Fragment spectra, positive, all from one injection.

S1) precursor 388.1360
TALL [> 30 %] at m/z 84.0447 [C4H6NO+], 130.0503 [C5H8NO3+].
MEDIUM [10–30 %] at m/z 70.0654 [C4H8N+], 84.0810 [C5H10N+], 102.0553 [C4H8NO2+], 168.0663 [C8H10NO3+], 195.0769 [C9H11N2O3+], 241.0826 [C10H13N2O5+], 259.0930 [C10H15N2O6+].
SHORT [≤ 10 %] at m/z 56.0500 [C3H6N+], 72.0810 [C4H10N+], 86.0968 [C5H12N+], 110.0719, 116.0710, 122.0604, 127.0870, 129.0661, 140.0708, 147.0769 [C5H11N2O3+], 148.0606 [C5H10NO4+], 149.0714 [C8H9N2O+], 150.0558, 155.0815, 167.0820 [C8H11N2O2+], 187.1092, 196.0612 [C9H10NO4+], 213.0877 [C9H13N2O4+], 214.0721 [C9H12NO5+], 242.0674, 244.1300, 324.1197, 325.1046, 342.1309 [C14H20N3O7+ (loss of CH2O2)], 370.1250, 388.1325 [precursor].
Best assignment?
The ion is C15H22N3O9+. Class: Carboxylic acids and derivatives. Confidence 0.93. RT 79 s.

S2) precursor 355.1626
TALL [> 30 %] at m/z 70.0653 [C4H8N+], 84.0445 [C4H6NO+], 116.0709 [C5H10NO2+].
MEDIUM [10–30 %] at m/z 129.0661 [C5H9N2O2+], 240.0979 [C10H14N3O4+].
SHORT [≤ 10 %] at m/z 84.0809 [C5H10N+], 100.0759, 101.0711, 129.1024 [C6H13N2O+], 181.0491, 195.0770 [C9H11N2O3+], 212.1035 [C9H14N3O3+], 227.1028 [C10H15N2O4+], 355.1582 [precursor].
Which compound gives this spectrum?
C15H23N4O6+; most likely C15H22N4O6 as [M+H]+. No structure assigned. Class: Polypeptides. Confidence 0.99. RT 124 s.
Possible structures for C15H22N4O6 [M+H]+ (probability): NC(=O)CCC(NC(=O)C1CCC(=O)N1)C(=O)N1CCCC1C(=O)O (in silico) (0.22) | other (0.78)

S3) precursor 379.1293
TALL [> 30 %] at m/z 56.0499 [C3H6N+], 104.0531 [C4H10NS+], 113.0712 [C5H9N2O+], 133.0320 [C5H9O2S+], 145.0611 [C5H9N2O3+], 150.0587 [C5H12NO2S+], 173.0562 [C6H9N2O4+], 207.0802 [C7H15N2O3S+], 230.0777 [C8H12N3O5+].
MEDIUM [10–30 %] at m/z 61.0109 [C2H5S+], 70.0290 [C3H4NO+], 74.0237 [C2H4NO2+], 84.0447 [C4H6NO+], 84.0811 [C5H10N+], 87.0554 [C3H7N2O+], 99.0556 [C4H7N2O+], 100.0396 [C4H6NO2+], 127.0505 [C5H7N2O2+], 159.0766 [C6H11N2O3+], 161.0743 [C6H13N2OS+], 185.0564 [C7H9N2O4+].
SHORT [≤ 10 %] at m/z 70.0653 [C4H8N+], 72.0810 [C4H10N+], 86.0238 [C3H4NO2+], 88.0395 [C3H6NO2+], 102.0552 [C4H8NO2+], 110.0718 [C5H8N3+], 115.0502 [C4H7N2O2+], 117.0659 [C4H9N2O2+], 128.0344 [C5H6NO3+], 133.0610 [C4H9N2O3+], 184.0726 [C7H10N3O3+], 264.1012 [C9H18N3O4S+], 267.1094 [C11H15N4O4+], 285.1202 [C11H17N4O5+ (loss of C2H6O2S)], 361.1171 [C13H21N4O6S+ (loss of H2O)].
What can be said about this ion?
C13H23N4O7S+; most likely C13H22N4O7S as [M+H]+. No structure assigned. Class: Polypeptides. Confidence 0.99. RT 73 s.

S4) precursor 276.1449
TALL [> 30 %] at m/z 86.0966 [C5H12N+], 88.0395 [C3H6NO2+], 138.0553 [C7H8NO2+], 230.1391 [C11H20NO4+ (loss of CH2O2)], 258.1341 [C12H20NO5+ (loss of H2O)], 276.1444 [precursor].
MEDIUM [10–30 %] at m/z 69.0337 [C4H5O+], 70.0654 [C4H8N+], 84.0446 [C4H6NO+], 84.0810 [C5H10N+], 85.0285 [C4H5O2+], 87.0317, 96.0446 [C5H6NO+], 97.0287 [C5H5O2+], 98.0968 [C6H12N+], 112.0396 [C5H6NO2+], 126.0555 [C6H8NO2+], 127.0393 [C6H7O3+], 132.1022 [C6H14NO2+], 143.0580, 144.0657 [C6H10NO3+], 144.1024 [C7H14NO2+], 161.0689, 168.0659, 212.1285 [C11H18NO3+ (loss of CH2O2 + H2O)], 248.1495 [C11H22NO5+ (loss of CO)].
SHORT [≤ 10 %] at m/z 69.0701 [C5H9+], 72.0809 [C4H10N+], 81.0337 [C5H5O+], 98.0602 [C5H8NO+], 99.0444 [C5H7O2+], 128.1073 [C7H14NO+], 130.0865 [C6H12NO2+], 164.1076 [C10H14NO+], 186.0764 [C8H12NO4+ (loss of C4H10O2)], 210.1127 [C11H16NO3+ (loss of CH6O3)].
Annotation?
The ion is C12H22NO6+. Class: Carboxylic acids and derivatives. Confidence 1.00. RT 68 s.
Possible structures for C12H23NO7 [M+H-H2O]+ (probability): CC(C)CC(NC(C=O)C(O)C(O)C(O)CO)C(=O)O (0.25) | CC(C)CC(NCC(=O)C(O)C(O)C(O)CO)C(=O)O (0.06) | other (0.69)

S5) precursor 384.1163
TALL [> 30 %] at m/z 110.0716, 162.0777 [C7H8N5+], 252.0730 [C9H10N5O4+], 384.1152 [precursor].
MEDIUM [10–30 %] at m/z 136.0621 [C5H6N5+], 188.0569 [C8H6N5O+], 192.0522 [C7H6N5O2+], 234.0623.
SHORT [≤ 10 %] at m/z 57.0338, 70.0652, 83.0604, 84.0811, 85.0287 [C4H5O2+], 93.0448, 107.0494, 114.0373, 116.0709, 148.0622 [C6H6N5+], 156.0773, 160.0433, 162.0562, 189.0694, 206.0679 [C8H8N5O2+], 253.0934, 307.1302, 323.1064, 367.0987.
Which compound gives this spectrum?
Level 3: C14H17N5O8 | [M+H]+ | S-N6-succinyladenosine or isomer | O=C(O)CC(Nc1ncnc2c1ncn2C1OC(CO)C(O)C1O)C(=O)O. Class: Purine nucleosides. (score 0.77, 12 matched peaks). RT 117 s.

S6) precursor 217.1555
TALL [> 30 %] at m/z 72.0810 [C4H10N+].
MEDIUM [10–30 %] at m/z 55.0546 [C4H7+], 84.0810 [C5H10N+], 189.0694.
SHORT [≤ 10 %] at m/z 70.0654 [C4H8N+], 76.0395, 81.0577, 84.0446 [C4H6NO+], 100.0758 [C5H10NO+], 111.0920 [C6H11N2+], 112.0761 [C6H10NO+], 114.0375, 116.0709, 118.0863, 125.0711, 130.0504 [C5H8NO3+ (loss of C5H13N)], 130.0866 [C6H12NO2+ (loss of C4H9NO)], 154.1232 [C9H16NO+ (loss of CH5NO2)], 155.0821 [C7H11N2O2+ (loss of C3H10O)], 156.0899, 169.0611, 171.1499, 199.1082, 217.1561 [precursor].
Annotation?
C10H21N2O3+; most likely C10H20N2O3 as [M+H]+. No structure assigned. Confidence 0.98. RT 82 s.
Possible structures for C10H20N2O3 [M+H]+ (probability): Valylvaline, CC(C)C(N)C(=O)NC(C(=O)O)C(C)C (0.07) | 2-(5-aminopentanoylamino)-3-methylbutanoic acid, CC(C)C(NC(=O)CCCCN)C(=O)O (0.05) | other (0.88)

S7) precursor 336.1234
TALL [> 30 %] at m/z 56.0499 [C3H6N+], 74.0238 [C2H4NO2+], 84.0809 [C5H10N+], 86.0967 [C5H12N+], 104.0532 [C4H10NS+], 110.0716 [C5H8N3+], 133.0322 [C5H9O2S+], 150.0588 [C5H12NO2S+], 156.0774 [C6H10N3O2+], 159.0768 [C6H11N2O3+], 181.0862 [C10H13O3+], 187.0719 [C7H11N2O4+].
MEDIUM [10–30 %] at m/z 61.0110 [C2H5S+], 70.0289 [C3H4NO+], 70.0655 [C4H8N+], 72.0808 [C4H10N+], 84.0446 [C4H6NO+], 87.1000, 88.0394 [C3H6NO2+], 102.0552 [C4H8NO2+], 107.0495 [C7H7O+], 113.0711 [C5H9N2O+], 136.0761 [C8H10NO+], 141.0663 [C6H9N2O2+], 142.0500 [C6H8NO3+], 171.0775 [C7H11N2O3+], 201.1245 [C9H17N2O3+], 202.1270 [C10H20NOS+], 219.0801 [C8H15N2O3S+], 261.0872, 336.1198 [precursor].
SHORT [≤ 10 %] at m/z 82.0652 [C5H8N+], 93.0703 [C7H9+], 121.0650 [C8H9O+], 130.0869 [C6H12NO2+], 146.0609 [C9H8NO+].
What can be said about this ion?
C12H22N3O6S+; most likely C12H21N3O6S as [M+H]+. No structure assigned. Confidence 1.00. RT 88 s.

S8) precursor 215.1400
TALL [> 30 %] at m/z 70.0653 [C4H8N+].
MEDIUM [10–30 %] at m/z 72.0810 [C4H10N+], 215.1395 [precursor].
SHORT [≤ 10 %] at m/z 84.0446 [C4H6NO+], 84.0811 [C5H10N+], 86.0601, 98.0603, 116.0709 [C5H10NO2+ (loss of C5H9NO)], 125.0713, 130.0503, 137.0712, 169.0611, 169.1340 [C9H17N2O+ (loss of CH2O2)], 173.0924, 197.0932.
Best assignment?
Level 3: C10H18N2O3 | [M+H]+ | H-Pro-Val-OH or isomer | CC(C)C(NC(=O)C1CCCN1)C(=O)O. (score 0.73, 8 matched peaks). RT 65 s.

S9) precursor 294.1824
TALL [> 30 %] at m/z 84.0810 [C5H10N+], 294.1816 [precursor].
MEDIUM [10–30 %] at m/z 85.0650 [C5H9O+], 123.0917 [C7H11N2+], 126.0917 [C7H12NO+], 130.0866 [C6H12NO2+].
SHORT [≤ 10 %] at m/z 60.0446 [C2H6NO+], 67.0543 [C5H7+], 69.0701 [C5H9+], 70.0653 [C4H8N+], 74.0238 [C2H4NO2+], 84.0445 [C4H6NO+], 86.0966 [C5H12N+], 102.0917 [C5H12NO+], 113.0595, 136.0750, 137.0794, 154.0867.
What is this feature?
Tentative composition C15H24N3O3+. Class: Carboxylic acids and derivatives. Confidence 0.71. RT 128 s.

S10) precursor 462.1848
TALL [> 30 %] at m/z 70.0289 [C3H4NO+], 72.0810 [C4H10N+], 145.0610 [C5H9N2O3+], 173.0562 [C6H9N2O4+], 288.0831 [C10H14N3O7+], 359.1565 [C14H23N4O7+], 387.1512 [C15H23N4O8+ (loss of C2H5NO2)].
MEDIUM [10–30 %] at m/z 70.0654 [C4H8N+], 84.0445 [C4H6NO+], 84.0810 [C5H10N+], 86.0966 [C5H12N+], 88.0395 [C3H6NO2+], 127.0505 [C5H7N2O2+], 187.1084 [C8H15N2O3+].
SHORT [≤ 10 %] at m/z 55.0546 [C4H7+], 56.0498 [C3H6N+], 74.0238 [C2H4NO2+], 82.0654 [C5H8N+], 99.0555 [C4H7N2O+], 100.0395 [C4H6NO2+], 101.0711 [C4H9N2O+], 102.0552 [C4H8NO2+], 116.0709 [C5H10NO2+], 127.0868 [C6H11N2O+], 128.0345 [C5H6NO3+], 128.0713 [C6H10NO2+], 129.1027 [C6H13N2O+], 142.0868 [C7H12NO2+], 169.0980 [C8H13N2O2+], 175.1077 [C7H15N2O3+], 198.0880 [C8H12N3O3+], 215.1031 [C9H15N2O4+], 216.0986 [C8H14N3O4+], 270.0724 [C10H12N3O6+], 290.1358 [C11H20N3O6+], 341.1460.
Identity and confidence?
C17H28N5O10+; most likely C17H27N5O10 as [M+H]+. No structure assigned. Confidence 0.99. RT 65 s.

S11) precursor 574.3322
TALL [> 30 %] at m/z 574.3319 [precursor].
MEDIUM [10–30 %] at m/z 70.0654 [C4H8N+], 86.0966 [C5H12N+], 158.0930 [C6H12N3O2+], 187.1447 [C9H19N2O2+].
SHORT [≤ 10 %] at m/z 56.0499 [C3H6N+], 58.0654 [C3H8N+], 60.0560, 70.0290 [C3H4NO+], 72.0810 [C4H10N+], 74.0602 [C3H8NO+], 84.0445 [C4H6NO+], 84.0809 [C5H10N+], 86.0603 [C4H8NO+], 87.0555 [C3H7N2O+], 88.0395 [C3H6NO2+], 101.0714 [C4H9N2O+], 112.0870 [C5H10N3+], 113.0712 [C5H9N2O+], 114.0664 [C4H8N3O+], 115.0869 [C5H11N2O+], 116.0708 [C5H10NO2+], 124.0400 [C6H6NO2+], 130.0977 [C5H12N3O+], 141.0669 [C6H9N2O2+], 142.1229 [C8H16NO+], 143.1181 [C7H15N2O+], 175.1194 [C6H15N4O2+], 186.0879 [C7H12N3O3+], 215.1394 [C10H19N2O3+], 229.1299 [C9H17N4O3+], 239.1143 [C10H15N4O3+], 298.1529, 326.1467 [C13H20N5O5+], 343.1740 [C13H23N6O5+], 557.3068 [C23H41N8O8+ (loss of NH3)].
What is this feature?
C23H44N9O8+; most likely C23H43N9O8 as [M+H]+. No structure assigned. Class: Polypeptides. Confidence 0.98. RT 69 s.
Possible structures for C23H43N9O8 [M+H]+ (probability): CC(C)CC(NC(=O)C(N)C(C)O)C(=O)NC(CC(N)=O)C(=O)NC(C)C(=O)NC(CCCNC(=N)N)C(=O)O (in silico) (0.13) | other (0.87)

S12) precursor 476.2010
TALL [> 30 %] at m/z 86.0966 [C5H12N+].
MEDIUM [10–30 %] at m/z 70.0290 [C3H4NO+], 84.0810 [C5H10N+], 191.0665 [C6H11N2O5+].
SHORT [≤ 10 %] at m/z 56.0497, 70.0653 [C4H8N+], 72.0808 [C4H10N+], 74.0241, 76.0396, 84.0446 [C4H6NO+], 88.0394 [C3H6NO2+], 98.0723, 108.0811 [C7H10N+], 116.0348, 127.0508, 129.1026, 133.0614, 138.8458, 145.0611 [C5H9N2O3+], 152.0715, 173.0567 [C6H9N2O4+], 231.0621, 258.1451 [C11H20N3O4+], 280.9032, 286.1397 [C12H20N3O5+], 308.1020.
What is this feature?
C18H30N5O10+; most likely C18H29N5O10 as [M+H]+. No structure assigned. Class: Polypeptides. Confidence 0.97. RT 120 s.

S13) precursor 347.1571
TALL [> 30 %] at m/z 72.0810 [C4H10N+], 230.0774 [C8H12N3O5+].
MEDIUM [10–30 %] at m/z 70.0289 [C3H4NO+], 70.0653 [C4H8N+], 84.0446 [C4H6NO+], 84.0810 [C5H10N+], 87.0556 [C3H7N2O+], 118.0866 [C5H12NO2+], 127.0507 [C5H7N2O2+], 129.1026 [C6H13N2O+], 145.0614 [C5H9N2O3+], 173.0560 [C6H9N2O4+], 175.1080 [C7H15N2O3+], 185.0562 [C7H9N2O4+], 347.1597 [precursor].
SHORT [≤ 10 %] at m/z 55.0546 [C4H7+], 74.0238 [C2H4NO2+], 86.0966 [C5H12N+], 88.0395 [C3H6NO2+], 99.0556 [C4H7N2O+], 110.0714, 115.0505 [C4H7N2O2+], 116.0709 [C5H10NO2+], 138.0552 [C7H8NO2+], 141.1027 [C7H13N2O+], 152.0714 [C8H10NO2+], 157.0612 [C6H9N2O3+], 157.0977, 176.0821, 212.0653, 266.1134 [C12H16N3O4+ (loss of CH7NO3)], 283.1404 [C12H19N4O4+ (loss of CH2O2 + H2O)], 284.1242 [C12H18N3O5+ (loss of CH5NO2)], 301.1512, 312.1190 [C13H18N3O6+ (loss of H2O + NH3)], 329.1449.
Which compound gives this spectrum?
C13H23N4O7+; most likely C13H22N4O7 as [M+H]+. No structure assigned. Confidence 0.98. RT 75 s.
Possible structures for C13H22N4O7 [M+H]+ (probability): CC(C)C(NC(=O)CNC(=O)C(CC(=O)O)NC(=O)CN)C(=O)O (in silico) (0.17) | other (0.83)

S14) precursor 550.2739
TALL [> 30 %] at m/z 84.0446 [C4H6NO+], 86.0966 [C5H12N+], 126.0553 [C6H8NO2+], 200.1399 [C9H18N3O2+], 228.1348 [C10H18N3O3+].
MEDIUM [10–30 %] at m/z 70.0289 [C3H4NO+], 88.0396 [C3H6NO2+], 120.0658 [C4H10NO3+], 138.0553 [C7H8NO2+], 141.1028 [C7H13N2O+], 155.1183 [C8H15N2O+], 183.1132 [C9H15N2O2+], 204.0871 [C8H14NO5+], 347.1931 [C14H27N4O6+].
SHORT [≤ 10 %] at m/z 56.0498 [C3H6N+], 69.0701 [C5H9+], 70.0654 [C4H8N+], 74.0601 [C3H8NO+], 83.0608 [C4H7N2+], 84.0809 [C5H10N+], 87.0555 [C3H7N2O+], 96.0444, 96.0810, 98.0236 [C4H4NO2+], 102.0553 [C4H8NO2+], 130.0508, 138.0919 [C8H12NO+], 144.0661 [C6H10NO3+], 168.0658 [C8H10NO3+], 186.0758, 243.1351, 290.1360, 329.1826, 330.1648, 403.2195, 431.2128.
What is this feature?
C22H40N5O11+; most likely C22H39N5O11 as [M+H]+. No structure assigned. Confidence 1.00. RT 113 s.
Possible structures for C22H39N5O11 [M+H]+ (probability): CCC(C)C(NC(=O)C(N)CC(=O)NC1OC(CO)C(O)C(O)C1NC(C)=O)C(=O)NC(C(=O)O)C(C)O (in silico) (0.08) | CCC(C)C(NC(=O)C(N)CC(N)=O)C(=O)NC(C(=O)O)C(C)OC1OC(CO)C(O)C(O)C1NC(C)=O (in silico) (0.03) | other (0.89)

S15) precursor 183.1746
TALL [> 30 %] at m/z 55.0547 [C4H7+], 57.0703 [C4H9+], 67.0545 [C5H7+], 71.0494 [C4H7O+], 81.0700 [C6H9+], 83.0857 [C6H11+], 95.0857 [C7H11+ (loss of C5H12O)], 109.1014 [C8H13+ (loss of C4H10O)], 183.1744 [precursor].
MEDIUM [10–30 %] at m/z 57.0339 [C3H5O+], 69.0701 [C5H9+], 71.0857 [C5H11+], 79.0544 [C6H7+], 85.0288, 85.0650 [C5H9O+ (loss of C7H14)], 95.0492, 99.0805 [C6H11O+ (loss of C6H12)], 105.0339, 113.0959 [C7H13O+ (loss of C5H10)], 123.1170 [C9H15+ (loss of C3H8O)].
SHORT [≤ 10 %] at m/z 57.9456, 85.1013 [C6H13+ (loss of C6H10O)], 91.0542, 93.0704 [C7H9+ (loss of C5H14O)], 97.1014 [C7H13+ (loss of C5H10O)], 119.0856, 161.1987.
Best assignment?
C12H23O+; most likely C12H22O as [M+H]+. No structure assigned. Confidence 0.90. RT 62 s.

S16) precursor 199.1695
TALL [> 30 %] at m/z 55.0546 [C4H7+], 57.0337 [C3H5O+], 57.0702 [C4H9+], 67.0544 [C5H7+], 69.0699 [C5H9+], 71.0492 [C4H7O+], 74.0965, 79.0542 [C6H7+], 81.0699 [C6H9+], 83.0856 [C6H11+], 85.0650 [C5H9O+], 93.0699 [C7H9+], 95.0855 [C7H11+], 97.0648 [C6H9O+], 97.1012 [C7H13+], 107.0856 [C8H11+ (loss of C4H12O2)], 121.1013 [C9H13+ (loss of C3H10O2)], 163.1480 [C12H19+ (loss of 2 H2O)], 181.1584 [C12H21O+ (loss of H2O)], 199.1666.
MEDIUM [10–30 %] at m/z 71.0857 [C5H11+], 73.0284 [C3H5O2+], 83.0490 [C5H7O+], 100.0756, 109.1013 [C8H13+ (loss of C4H10O2)], 111.0806 [C7H11O+ (loss of C5H12O)], 135.1169 [C10H15+ (loss of C2H8O2)].
SHORT [≤ 10 %] at m/z 72.0445, 85.1009 [C6H13+], 95.0493 [C6H7O+], 99.0802 [C6H11O+], 111.1166 [C8H15+ (loss of C4H8O2)], 113.0958 [C7H13O+ (loss of C5H10O)], 123.1174 [C9H15+ (loss of C3H8O2)], 125.0960 [C8H13O+ (loss of C4H10O)], 140.0470.
What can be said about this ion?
C12H23O2+; most likely C12H22O2 as [M+H]+. No structure assigned. Confidence 0.75. RT 61 s.

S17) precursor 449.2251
TALL [> 30 %] at m/z 84.0446 [C4H6NO+], 86.0966 [C5H12N+], 126.0552 [C6H8NO2+], 246.1449 [C10H20N3O4+].
MEDIUM [10–30 %] at m/z 69.0700 [C5H9+], 87.0554 [C3H7N2O+], 110.0237 [C5H4NO2+], 138.0553 [C7H8NO2+], 141.1025 [C7H13N2O+], 166.0866 [C9H12NO2+], 187.1081 [C8H15N2O3+], 204.0869 [C8H14NO5+], 212.0919 [C10H14NO4+], 229.1187 [C10H17N2O4+].
SHORT [≤ 10 %] at m/z 60.0446, 70.0289 [C3H4NO+], 70.0653 [C4H8N+], 72.0809 [C4H10N+], 84.0811 [C5H10N+], 85.0397 [C3H5N2O+], 88.0394, 98.0238 [C4H4NO2+], 101.0709, 102.0551 [C4H8NO2+], 113.1073 [C6H13N2+], 124.0397 [C6H6NO2+], 132.1023 [C6H14NO2+], 144.0658 [C6H10NO3+], 155.1184 [C8H15N2O+], 183.1131 [C9H15N2O2+], 185.0552, 186.0770 [C8H12NO4+], 200.1399 [C9H18N3O2+], 203.0657, 228.1352 [C10H18N3O3+], 316.1497.
What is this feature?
C18H33N4O9+; most likely C18H32N4O9 as [M+H]+. No structure assigned. Confidence 0.99. RT 117 s.
Possible structures for C18H32N4O9 [M+H]+ (probability): CCC(C)C(NC(=O)C(N)CC(=O)NC1OC(CO)C(O)C(O)C1NC(C)=O)C(=O)O (in silico) (0.09) | CC(=O)NC1C(NC(=O)CC(N)C(=O)NC(CC(C)C)C(=O)O)OC(CO)C(O)C1O (in silico) (0.03) | other (0.88)

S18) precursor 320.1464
TALL [> 30 %] at m/z 60.0447 [C2H6NO+], 70.0289 [C3H4NO+], 72.0809 [C4H10N+], 84.0445 [C4H6NO+], 118.0865 [C5H12NO2+], 175.0718 [C6H11N2O4+], 203.0668 [C7H11N2O5+], 229.1187 [C10H17N2O4+ (loss of C2H5NO3)].
MEDIUM [10–30 %] at m/z 70.0653 [C4H8N+], 74.0238 [C2H4NO2+], 84.0810 [C5H10N+], 88.0395 [C3H6NO2+], 102.0551 [C4H8NO2+], 111.0555 [C5H7N2O+], 129.0662 [C5H9N2O2+], 130.0502 [C5H8NO3+], 141.1019 [C7H13N2O+], 157.0612 [C6H9N2O3+], 159.1128 [C7H15N2O2+], 183.1125 [C9H15N2O2+], 205.1184 [C8H17N2O4+], 256.1288 [C11H18N3O4+ (loss of CH2O2 + H2O)], 302.1348 [C12H20N3O6+ (loss of H2O)].
SHORT [≤ 10 %] at m/z 55.0546 [C4H7+], 56.0499 [C3H6N+], 86.0966 [C5H12N+], 98.0601 [C5H8NO+], 112.0395 [C5H6NO2+], 116.0345 [C4H6NO3+], 124.0758 [C7H10NO+], 144.0479, 156.0768 [C6H10N3O2+], 184.0719 [C7H10N3O3+], 185.0557 [C7H9N2O4+], 187.1078 [C8H15N2O3+], 284.1246 [C12H18N3O5+ (loss of 2 H2O)].
Which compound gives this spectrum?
C12H22N3O7+; most likely C12H21N3O7 as [M+H]+. No structure assigned. Confidence 0.98. RT 67 s.

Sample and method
Source: Mus musculus
Mass spectrometer: Q Exactive
This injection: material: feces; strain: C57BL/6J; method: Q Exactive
Data set: Hyperglycemic Gut Antibiotic Resilience
